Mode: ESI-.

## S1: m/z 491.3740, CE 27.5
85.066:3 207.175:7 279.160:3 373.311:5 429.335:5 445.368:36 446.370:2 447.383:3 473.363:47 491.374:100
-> The ion is C30H51O5-. Estimated probability 0.98.
Fragment ions: m/z 85.066 C5H9O- | m/z 207.175 C14H23O- | m/z 279.160 C16H23O4- | m/z 373.311 C25H41O2- (loss of C5H10O3) | m/z 445.368 C29H49O3- (loss of CH2O2) | m/z 473.363 C30H49O4- (loss of H2O) | m/z 491.374 precursor

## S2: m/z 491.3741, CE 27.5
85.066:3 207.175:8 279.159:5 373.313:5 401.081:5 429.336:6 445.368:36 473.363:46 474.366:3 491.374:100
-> The ion is C30H51O5-. Estimated probability 0.98.
Fragment ions: m/z 85.066 C5H9O- | m/z 207.175 C14H23O- | m/z 373.313 C25H41O2- (loss of C5H10O3) | m/z 445.368 C29H49O3- (loss of CH2O2) | m/z 473.363 C30H49O4- (loss of H2O) | m/z 491.374 precursor

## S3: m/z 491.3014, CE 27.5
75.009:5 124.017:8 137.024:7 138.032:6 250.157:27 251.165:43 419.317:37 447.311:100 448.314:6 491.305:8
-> The ion is C28H43O7-. Estimated probability 0.96.
Fragment ions: m/z 75.009 C2H3O3- | m/z 137.024 C7H5O3- | m/z 250.157 C15H22O3-• | m/z 251.165 C15H23O3- | m/z 419.317 C26H43O4- (loss of C2O3) | m/z 447.311 C27H43O5- (loss of CO2) | m/z 491.305 precursor

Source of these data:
Study organism: Ardisia japonica
Mass spectrometer: Q Exactive
Project: Reference metabolome of Ardisia japonica, several tissues, redundant spectra removed
